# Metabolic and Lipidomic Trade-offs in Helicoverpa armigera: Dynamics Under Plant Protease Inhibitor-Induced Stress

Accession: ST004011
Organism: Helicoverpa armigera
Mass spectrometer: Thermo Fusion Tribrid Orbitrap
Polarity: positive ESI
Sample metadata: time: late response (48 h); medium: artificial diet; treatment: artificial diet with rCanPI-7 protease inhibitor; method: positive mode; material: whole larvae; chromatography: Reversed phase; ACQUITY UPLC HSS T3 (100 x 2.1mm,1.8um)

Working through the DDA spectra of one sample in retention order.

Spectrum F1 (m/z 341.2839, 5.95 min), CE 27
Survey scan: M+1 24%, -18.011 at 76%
81.0694 56 C6H9+
95.0849 100 C7H11+
107.0847 61 C8H11+
109.1005 87 C8H13+
119.0848 39 C9H11+
121.1003 68 C9H13+
123.1160 57 C9H15+
133.1002 36 C10H13+
135.1159 54 C10H15+
147.1158 39 C11H15+ loss of C13H22O
149.1314 57 C11H17+ loss of C13H20O
161.1313 39 C12H17+ loss of C12H20O
163.1469 49 C12H19+ loss of C12H18O
173.1313 28 C13H17+ loss of C11H20O
175.1468 39 C13H19+ loss of C11H18O
189.1626 33 C14H21+ loss of C10H16O
323.2711 37 C24H35+ loss of H2O
341.2813 48 C24H37O+ (precursor)
Annotation: Composition C24H37O+; not identified further.

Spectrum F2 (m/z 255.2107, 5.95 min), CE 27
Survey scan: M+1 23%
81.0692 16 C6H9+ loss of C13H18
95.0852 21 C7H11+ loss of C12H16
105.0690 16 C8H9+ loss of C11H18
107.0847 19 C8H11+ loss of C11H16
109.1003 18 C8H13+ loss of C11H14
119.0847 23 C9H11+ loss of C10H16
121.1003 17 C9H13+ loss of C10H14
133.1001 17 C10H13+ loss of C9H14
145.1002 26 C11H13+ loss of C8H14
157.0998 21 C12H13+ loss of C7H14
159.1154 31 C12H15+ loss of C7H12
171.1158 21 C13H15+ loss of C6H12
173.1310 19 C13H17+ loss of C6H10
185.1310 33 C14H17+ loss of C5H10
186.9101 20
199.1465 40 C15H19+ loss of C4H8
213.1618 21 C16H21+ loss of C3H6
255.2086 100 C19H27+ (precursor)
Annotation: Composition C19H27+; not identified further.

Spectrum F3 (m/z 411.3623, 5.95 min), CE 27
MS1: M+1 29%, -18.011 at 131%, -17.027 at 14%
81.0694 32 C6H9+
93.0695 21 C7H9+
95.0850 69 C7H11+
107.0848 38 C8H11+
109.1004 63 C8H13+
119.0847 29 C9H11+
121.1004 38 C9H13+
123.1160 39 C9H15+
135.1158 35 C10H15+
149.1314 55 C11H17+
161.1316 22 C12H17+
163.1470 30 C12H19+
173.1317 30 C13H17+
175.1471 31 C13H19+
187.1470 24 C14H19+
189.1627 21 C14H21+
393.3488 29 C29H45+ loss of H2O
411.3585 100 C29H47O+ (precursor)
Annotation: Composition C29H47O+; not identified further. Likely class: Prenol lipids.

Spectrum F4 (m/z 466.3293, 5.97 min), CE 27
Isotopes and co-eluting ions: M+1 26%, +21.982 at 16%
81.0691 2
95.0847 2
107.0846 2
109.1003 2
119.0843 2
121.0999 2
135.1156 2
147.1155 2
155.0093 5 C3H8O5P+
161.1310 1
198.0511 1
294.3131 100 C20H40N+ loss of C3H9O6P
312.3236 50 C20H42NO+ loss of C3H7O5P
363.0194 3
392.2895 10 C20H43NO4P+ loss of C3H6O2
406.3509 3
448.3152 29 C23H47NO5P+ loss of H2O
466.3260 20 C23H49NO6P+ (precursor)
Annotation: Ion C23H49NO6P+, likely [M+H]+ of C23H48NO6P; structure open. Likely class: Glycerophospholipids.

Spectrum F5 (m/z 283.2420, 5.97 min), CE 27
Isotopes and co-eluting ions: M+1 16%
81.0692 16 C6H9+
95.0851 21 C7H11+ loss of C14H20
107.0849 17 C8H11+ loss of C13H20
109.1004 19 C8H13+ loss of C13H18
119.0846 22 C9H11+ loss of C12H20
121.1002 15 C9H13+ loss of C12H18
133.1001 18 C10H13+ loss of C11H18
135.1157 16 C10H15+ loss of C11H16
145.1001 19 C11H13+ loss of C10H18
147.1157 16 C11H15+ loss of C10H16
159.1158 34 C12H15+ loss of C9H16
173.1312 35 C13H17+ loss of C8H14
175.1467 15 C13H19+ loss of C8H12
187.1465 17 C14H19+ loss of C7H12
199.1465 16 C15H19+ loss of C6H12
213.1620 23 C16H21+ loss of C5H10
227.1775 28 C17H23+ loss of C4H8
283.2397 100 C21H31+ (precursor)
Annotation: Composition C21H31+; not identified further.
Chance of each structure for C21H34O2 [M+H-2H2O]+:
  C=CC1CCC2C3C(O)CC4CC(O)CCC4(C)C3CCC12C, p=0.09
  C=CC1CCC2C3CCC4CC(O)CCC4(C)C3CC(O)C12C, p=0.09
  not listed, p=0.82

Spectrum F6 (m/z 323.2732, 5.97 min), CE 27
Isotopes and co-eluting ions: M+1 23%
89.0593 13
95.0850 25 C7H11+
107.0850 15 C8H11+
109.1006 14 C8H13+
119.0849 15 C9H11+
121.1006 15 C9H13+
145.1004 15 C11H13+ loss of C13H22
159.1159 21 C12H15+ loss of C12H20
171.1159 15 C13H15+ loss of C11H20
173.1316 23 C13H17+ loss of C11H18
186.9108 13
187.1465 13 C14H19+ loss of C10H16
199.1472 23 C15H19+ loss of C9H16
211.1472 11 C16H19+ loss of C8H16
213.1626 17 C16H21+ loss of C8H14
253.1936 12 C19H25+ loss of C5H10
267.2097 15 C20H27+ loss of C4H8
323.2707 100 C24H35+ (precursor)
Annotation: Composition C24H35+; not identified further.

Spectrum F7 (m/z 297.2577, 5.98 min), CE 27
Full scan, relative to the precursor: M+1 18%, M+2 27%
81.0694 44 C6H9+
93.0692 25 C7H9+
95.0850 62 C7H11+
107.0849 31 C8H11+ loss of C14H22
109.1007 33 C8H13+ loss of C14H20
119.0846 25 C9H11+ loss of C13H22
121.1003 35 C9H13+ loss of C13H20
123.1158 23 C9H15+ loss of C13H18
133.1001 21 C10H13+ loss of C12H20
135.1157 32 C10H15+ loss of C12H18
147.1157 32 C11H15+ loss of C11H18
159.1156 29 C12H15+ loss of C10H18
161.1311 25 C12H17+ loss of C10H16
173.1311 23 C13H17+ loss of C9H16
187.1465 23 C14H19+ loss of C8H14
201.1620 20 C15H21+ loss of C7H12
241.1932 22 C18H25+ loss of C4H8
297.2553 100 C22H33+ (precursor)
Annotation: Composition C22H33+; not identified further.

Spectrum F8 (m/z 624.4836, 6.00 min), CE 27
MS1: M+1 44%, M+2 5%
81.0694 20 C6H9+
93.0694 14 C7H9+
95.0850 21 C7H11+
99.0798 15 C6H11O+
121.1005 13 C9H13+
125.0953 18 C8H13O+
133.1003 17 C10H13+
135.1159 22 C10H15+
139.1107 15 C9H15O+
149.1314 20 C11H17+
151.1107 31 C10H15O+
161.1314 26 C12H17+
163.1105 14 C11H15O+
189.1107 18 C9H17O4+
195.1365 15 C12H19O2+
259.2032 13 C18H27O+
277.2140 100 C18H29O2+
295.2241 22 C18H31O3+
Annotation: Ion formula probably C36H66NO7+.

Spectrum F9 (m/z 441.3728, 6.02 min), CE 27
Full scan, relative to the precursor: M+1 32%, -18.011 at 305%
81.0695 63 C6H9+
93.0694 43 C7H9+
95.0850 100 C7H11+
107.0849 71 C8H11+
109.1006 95 C8H13+
119.0848 46 C9H11+
121.1004 80 C9H13+
123.1161 61 C9H15+
133.1003 45 C10H13+
135.1160 82 C10H15+
147.1159 53 C11H15+
149.1315 73 C11H17+
159.1158 43 C12H15+
161.1314 47 C12H17+
163.1470 40 C12H19+
175.1469 44 C13H19+
423.3591 35 C30H47O+ loss of H2O
441.3696 46 C30H49O2+ (precursor)
Annotation: Composition C30H49O2+; not identified further. Likely class: Prenol lipids.
Chance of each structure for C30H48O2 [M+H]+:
  allobetulone, CC1(C)CCC23CCC4(C)C(CCC5C6(C)CCC(=O)C(C)(C)C6CCC54C)C2C1OC3, p=0.08
  Betulinaldehyde, C=C(C)C1CCC2(C=O)CCC3(C)C(CCC4C5(C)CCC(O)C(C)(C)C5CCC43C)C12, p=0.04
  CC1(C)CCC23CCC4(C)C(CCC5C6(C)C(=O)CCC(C)(C)C6CCC54C)C2C1OC3, p=0.04
  C=C(C=O)C1CCC2(C)CCC3(C)C(CCC4C5(C)CCC(O)C(C)(C)C5CCC43C)C12, p=0.03
  not listed, p=0.81

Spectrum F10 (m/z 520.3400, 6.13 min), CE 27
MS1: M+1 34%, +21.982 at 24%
81.0692 3
93.0691 3
95.0851 4 C7H11+
96.0882 2
104.1063 6 C5H14NO+
107.0847 3
109.1004 3
119.0845 2
121.1002 3
122.1037 2
123.1159 3
135.1160 4
148.1190 2
150.1346 2
161.1316 2
184.0719 100 C5H15NO4P+
502.3267 2
520.3362 3 C26H51NO7P+ (precursor)
Annotation: Fragments are those of a lysophosphatidylcholine. Mass fits LPC 18:2, C26H50NO7P, as [M+H]+.

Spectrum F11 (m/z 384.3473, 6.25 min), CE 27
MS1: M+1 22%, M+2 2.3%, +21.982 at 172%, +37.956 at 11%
81.0694 14 C6H9+
83.0851 25 C6H11+
95.0849 22 C7H11+
97.1006 27 C7H13+
109.1005 17 C8H13+
111.0795 9 C7H11O+
111.1162 18 C8H15+
114.0906 13 C6H12NO+
121.1003 12 C9H13+
123.1163 9 C9H15+
125.1316 9 C9H17+
128.1058 9 C7H14NO+
135.1159 22 C10H15+
149.1313 16 C11H17+
163.1469 9 C12H19+
303.3021 47 C22H39+ loss of CH7NO3
321.3125 46 C22H41O+ loss of CH5NO2
338.3390 100 C22H44NO+ loss of CH2O2
Annotation: Ion C23H46NO3+, likely [M+H]+ of C23H45NO3; structure open.
Chance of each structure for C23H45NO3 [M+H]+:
  23-amino-23-oxotricosanoic acid, NC(=O)CCCCCCCCCCCCCCCCCCCCCC(=O)O, p=0.13
  not listed, p=0.87

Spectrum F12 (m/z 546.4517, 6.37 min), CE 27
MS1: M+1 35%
81.0694 93 C6H9+
93.0694 56 C7H9+
95.0850 98 C7H11+
105.0694 49 C8H9+
107.0849 77 C8H11+
109.1006 78 C8H13+
119.0848 86 C9H11+
121.1004 100 C9H13+
123.1160 41 C9H15+
133.1004 65 C10H13+
135.1160 89 C10H15+
147.1158 85 C11H15+
149.1314 51 C11H17+
159.1158 60 C12H15+
161.1312 58 C12H17+
173.1311 44 C13H17+
175.1468 39 C13H19+
189.1627 41 C14H21+
Annotation: Formula only (level 4): ion C34H60NO4+; adduct uncertain.

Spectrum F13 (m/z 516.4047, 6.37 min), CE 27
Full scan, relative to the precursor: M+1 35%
81.0694 90 C6H9+
93.0693 56 C7H9+
95.0850 91 C7H11+
107.0849 81 C8H11+
109.1005 76 C8H13+
119.0848 79 C9H11+
121.1004 91 C9H13+
133.1003 60 C10H13+
135.1160 60 C10H15+
145.1002 61 C11H13+
147.1158 100 C11H15+
149.1315 86 C11H17+
159.1157 98 C12H15+
161.1314 71 C12H17+
173.1313 74 C13H17+
189.1624 69 C14H21+
201.1623 59 C15H21+
215.1779 58 C16H23+
Annotation: Ion C32H54NO4+, likely [M+NH4]+ of C32H50O4; structure open.

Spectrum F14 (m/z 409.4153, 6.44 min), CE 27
81.0180 9
84.0803 47 C5H10N+
95.0848 4 C7H11+
100.0748 6 C5H10NO+
109.1002 5 C8H13+
121.1002 4 C9H13+
149.1311 4 C11H17+
156.1368 5 C9H18NO+
161.1309 5 C12H17+
163.1466 5 C12H19+
173.1314 4 C13H17+
177.1623 6 C13H21+
243.2084 6
251.1796 6
308.3291 7 C21H42N+ loss of C5H11NO
349.3549 100 C23H45N2+ loss of C3H8O
378.3699 6 C25H48NO+ loss of CH5N
409.4118 50 C26H53N2O+ (precursor)
Annotation: Composition C26H53N2O+; not identified further.

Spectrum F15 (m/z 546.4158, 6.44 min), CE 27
81.0694 81 C6H9+
93.0694 61 C7H9+
95.0850 99 C7H11+
105.0690 49 C8H9+
107.0849 95 C8H11+
109.1005 73 C8H13+
119.0846 57 C9H11+
121.1003 100 C9H13+
123.1160 62 C9H15+
133.1003 65 C10H13+
135.1159 70 C10H15+
147.1158 97 C11H15+
149.1315 77 C11H17+
159.1158 82 C12H15+
161.1311 57 C12H17+
163.1467 52 C12H19+
175.1467 48 C13H19+
189.1624 49 C14H21+
Annotation: Ion C33H56NO5+, likely [M+NH4]+ of C33H52O5; structure open.

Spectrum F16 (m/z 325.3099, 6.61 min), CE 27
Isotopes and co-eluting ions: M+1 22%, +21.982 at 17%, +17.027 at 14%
81.0694 50 C6H9+
83.0851 29 C6H11+
85.1005 18 C6H13+
93.0692 12 C7H9+
95.0850 100 C7H11+
97.1006 44 C7H13+
107.0846 16 C8H11+
109.1005 74 C8H13+
121.1002 18 C9H13+
123.1160 40 C9H15+
135.1159 32 C10H15+ loss of C11H26O2
137.1315 13 C10H17+ loss of C11H24O2
149.1312 19 C11H17+ loss of C10H24O2
197.1883 12 C13H25O+ loss of C8H16O
289.2872 20 C21H37+ loss of 2 H2O
293.2090 20
307.2982 19 C21H39O+ loss of H2O
325.3074 69 C21H41O2+ (precursor)
Annotation: Composition C21H41O2+; not identified further.

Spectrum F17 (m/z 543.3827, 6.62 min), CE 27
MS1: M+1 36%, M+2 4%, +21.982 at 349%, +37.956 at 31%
102.0369 3
114.0365 5 C5H8NS+
128.9207 3
131.0628 5 C5H11N2S+
132.0468 10 C5H10NOS+
135.0022 3
149.0733 68 C5H13N2OS+
261.1247 10
265.2499 7 C18H33O+
294.2766 15 C19H36NO+
319.2613 6 C21H35O2+
336.2639 4
336.2872 100 C21H38NO2+
395.3061 3
406.3696 3
413.3164 92 C23H45N2O2S+ loss of C6H10O3
525.3682 73 C29H53N2O4S+ loss of H2O
526.1849 3
Annotation: Ion C29H55N2O5S+, likely [M+H]+ of C29H54N2O5S; structure open. Likely class: Fatty Acyls.
Chance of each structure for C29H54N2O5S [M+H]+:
  CCCCCCCCC=CCCCCCCCC(=O)SCCNC(=O)CCNC(=O)C(O)C(C)(C)CO (in silico), p=0.17
  not listed, p=0.83

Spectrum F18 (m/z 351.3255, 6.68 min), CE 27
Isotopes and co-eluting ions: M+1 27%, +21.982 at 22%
75.0923 12
81.0693 70 C6H9+
83.0848 26 C6H11+
85.0642 59 C5H9O+
95.0850 94 C7H11+
97.1003 16 C7H13+
99.0798 27 C6H11O+
103.0717 12
109.1005 100 C8H13+
111.1161 12 C8H15+
121.1002 21 C9H13+
123.1161 73 C9H15+
135.1155 20 C10H15+
137.1315 29 C10H17+
149.1311 20 C11H17+
151.1472 23 C11H19+
242.0585 11
333.3124 15 C23H41O+ loss of H2O
Annotation: Ion formula probably C23H43O2+.

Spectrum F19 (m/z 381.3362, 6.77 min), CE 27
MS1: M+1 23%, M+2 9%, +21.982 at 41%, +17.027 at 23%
81.0692 13 C6H9+
83.0849 12 C6H11+
95.0849 31 C7H11+
97.1005 7 C7H13+
107.0847 14 C8H11+
109.1004 26 C8H13+
121.1003 8 C9H13+
131.0846 9 C10H11+
141.0903 7 C8H13O2+
145.1001 8 C11H13+
147.1158 47 C11H15+
173.1311 16 C13H17+
183.1731 17 C12H23O+ loss of C12H22O2
265.2506 7 C18H33O+ loss of C6H12O2
327.3018 32 C24H39+ loss of 3 H2O
340.3554 7
345.3129 19 C24H41O+ loss of 2 H2O
363.3229 100 C24H43O2+ loss of H2O
Annotation: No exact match. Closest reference: FA 18:2;O ([M+H]+ 297.2424), shifted by +84.0939 (+C6H12). Ion C24H45O3+, neutral C24H44O3. Suggests C6H12 more (longer chain). The formula is firmer than the structure.

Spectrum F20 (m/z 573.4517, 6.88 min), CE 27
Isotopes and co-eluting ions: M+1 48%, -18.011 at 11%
81.0692 36 C6H9+
95.0848 35 C7H11+
109.1003 27 C8H13+
121.1003 24 C9H13+
123.1158 27 C9H15+
133.1002 48 C10H13+
135.1161 23 C10H15+
139.1107 29 C9H15O+
147.1157 38 C11H15+
161.1313 22 C12H17+
179.1419 24 C12H19O+
277.2138 55 C18H29O2+
387.3236 34 C26H43O2+ loss of C10H18O3
417.3341 31 C27H45O3+ loss of C9H16O2
459.3446 22 C29H47O4+ loss of C7H14O
537.4273 30 C36H57O3+ loss of 2 H2O
555.4373 56 C36H59O4+ loss of H2O
573.4481 100 C36H61O5+ (precursor)
Annotation: Ion formula probably C36H61O5+.

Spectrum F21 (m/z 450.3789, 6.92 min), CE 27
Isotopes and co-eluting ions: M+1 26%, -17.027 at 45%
75.0437 8 C3H7O2+
81.0694 4 C6H9+
83.0850 4
85.1006 3
87.0434 2
95.0849 9 C7H11+
97.1006 9 C7H13+
109.1005 6 C8H13+
111.1161 4 C8H15+
123.1160 6 C9H15+
131.0694 15 C6H11O3+
137.1315 3
149.0797 2
249.2556 3
267.2661 16
285.2764 2
341.3022 100 C21H41O3+ loss of C3H11NO3
415.3385 40 C24H47O5+ loss of H2O + NH3
Annotation: Ion C24H52NO6+, likely [M+NH4]+ of C24H48O6; structure open. Likely class: Glycerolipids.
Chance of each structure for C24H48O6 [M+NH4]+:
  3-(2,3-Dihydroxypropoxy)-2-hydroxypropyl stearate, CCCCCCCCCCCCCCCCCC(=O)OCC(O)COCC(O)CO, p=0.49
  CCCCCCCCCCCCCCCCCC(=O)OC(CO)COCC(O)CO, p=0.09
  CC(C)CCCCCCCCCCCCCCC(=O)OCC(O)COCC(O)CO, p=0.07
  [2-(2,3-dihydroxypropoxy)-3-hydroxypropyl] octadecanoate, CCCCCCCCCCCCCCCCCC(=O)OCC(CO)OCC(O)CO, p=0.04
  not listed, p=0.31

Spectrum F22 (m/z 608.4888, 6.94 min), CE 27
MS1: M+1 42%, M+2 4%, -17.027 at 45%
81.0694 55 C6H9+
95.0849 60 C7H11+
97.1004 32 C7H13+
107.0847 34 C8H11+
109.1003 45 C8H13+
121.1003 38 C9H13+
125.0951 37 C8H13O+
135.1159 35 C10H15+
147.1154 35 C11H15+
275.1986 44 C18H27O2+
277.2141 100 C18H29O2+
279.2296 61 C18H31O2+
387.3227 59 C26H43O2+
401.3389 34 C27H45O2+
459.3437 51
473.3589 38
555.4366 51 C36H59O4+ loss of 2 H2O + NH3
573.4492 36 C36H61O5+ loss of H2O + NH3
Annotation: Ion formula probably C36H66NO6+. Another ion of the same compound would help confirm this.

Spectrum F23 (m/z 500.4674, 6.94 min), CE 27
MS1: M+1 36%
200.1994 8 C12H26NO+
228.2302 1 C14H30NO+
244.2251 15 C14H30NO2+
255.2301 2 C16H31O2+
262.2349 1
272.2564 3 C16H34NO2+
283.2608 13 C18H35O2+
438.4266 2 C28H56NO2+ loss of C2H6O2
482.4534 1 C30H60NO3+ loss of H2O
500.4633 100 C30H62NO4+ (precursor)
Annotation: Ion C30H62NO4+, likely [M+H]+ of C30H61NO4; structure open.
Chance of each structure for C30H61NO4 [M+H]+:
  CCCCCCCCCCCCCCCC(=O)OCCN(CCCCCCCC)CCOCCO (in silico), p=0.20
  not listed, p=0.80

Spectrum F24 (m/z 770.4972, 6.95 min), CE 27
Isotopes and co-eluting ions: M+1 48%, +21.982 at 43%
86.0957 3
95.0848 4 C7H11+
99.0796 3
123.1159 3
184.0719 100 C5H15NO4P+
226.9499 5
257.1884 3
275.1983 6 C18H27O2+
292.2125 3
293.2087 49 C18H29O3+
367.2460 2
407.3471 3
407.3767 3
595.4609 2
611.4630 3
629.4727 65 C39H65O6+ loss of C2H8NO4P
629.5286 3
752.5178 4
Annotation: Composition C41H73NO10P+; not identified further. Likely class: Glycerophospholipids.

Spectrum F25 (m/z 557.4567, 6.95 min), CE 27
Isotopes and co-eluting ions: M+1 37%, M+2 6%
81.0695 57 C6H9+
89.0590 28
95.0850 91 C7H11+
109.1004 30 C8H13+
121.1002 17 C9H13+
123.1158 28 C9H15+
133.0848 23
135.1158 16 C10H15+
137.1313 17 C10H17+
149.1313 17 C11H17+
159.1160 19 C12H15+
216.9204 18
226.9497 20
231.2085 13 C17H27+
261.2188 19 C18H29O+
279.2296 51 C18H31O2+
406.8517 13
557.4527 100 C36H61O4+ (precursor)
Annotation: Composition C36H61O4+; not identified further. Likely class: Fatty Acyls.

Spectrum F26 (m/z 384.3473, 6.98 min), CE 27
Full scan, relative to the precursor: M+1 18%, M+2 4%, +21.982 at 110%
81.0694 13 C6H9+
83.0850 21 C6H11+
95.0850 18 C7H11+
97.1006 27 C7H13+
100.0750 8 C5H10NO+
109.1005 17 C8H13+
111.1161 18 C8H15+
114.0906 13 C6H12NO+
121.1004 13 C9H13+
123.1160 11 C9H15+
125.1316 9 C9H17+
128.1061 12 C7H14NO+
135.1159 18 C10H15+
149.1315 15 C11H17+
163.1469 11 C12H19+
303.3022 41 C22H39+ loss of CH7NO3
321.3126 49 C22H41O+ loss of CH5NO2
338.3391 100 C22H44NO+ loss of CH2O2
Annotation: Ion C23H46NO3+, likely [M+H]+ of C23H45NO3; structure open.
Chance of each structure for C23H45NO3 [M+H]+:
  23-amino-23-oxotricosanoic acid, NC(=O)CCCCCCCCCCCCCCCCCCCCCC(=O)O, p=0.13
  not listed, p=0.87

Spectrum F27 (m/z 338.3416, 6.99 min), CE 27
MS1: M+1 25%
81.0694 46 C6H9+
83.0850 68 C6H11+
95.0850 63 C7H11+
97.0642 28 C6H9O+
97.1006 100 C7H13+
100.0750 28 C5H10NO+
109.1006 51 C8H13+
111.0798 27 C7H11O+
111.1161 51 C8H15+
114.0906 39 C6H12NO+
121.1004 50 C9H13+
123.1160 30 C9H15+
135.1159 67 C10H15+
149.1314 56 C11H17+ loss of C11H27NO
163.1469 30 C12H19+ loss of C10H25NO
303.3021 52 C22H39+ loss of H2O + NH3
321.3127 58 C22H41O+ loss of NH3
338.3390 77 C22H44NO+ (precursor)
Annotation: Composition C22H44NO+; not identified further. Likely class: Fatty Acyls. Possibly formed in the source.

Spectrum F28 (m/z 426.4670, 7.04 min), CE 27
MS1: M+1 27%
170.1902 1
191.8954 1
198.2200 2
202.2151 3 C12H28NO+
212.2356 2
230.2461 57 C14H32NO+ loss of C14H28
255.2307 2
258.2772 4 C16H36NO+ loss of C12H24
278.3090 1
298.1707 1
328.8309 1
346.9941 1
359.1866 1
391.3534 1
426.4636 100 C28H60NO+ (precursor)
Annotation: Composition C28H60NO+; not identified further.

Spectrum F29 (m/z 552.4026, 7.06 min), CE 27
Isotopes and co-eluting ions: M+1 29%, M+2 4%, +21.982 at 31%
86.0960 2
104.1063 46 C5H14NO+
142.9375 7
184.0719 100 C5H15NO4P+
258.1079 1
369.3335 2
534.3878 14 C28H57NO6P+ loss of H2O
552.3981 22 C28H59NO7P+ (precursor)
Annotation: LPC 20:0, C28H58NO7P, [M+H]+; lysophosphatidylcholine by its class-specific fragments. The spectrum gives chain length, not branching or attachment site.
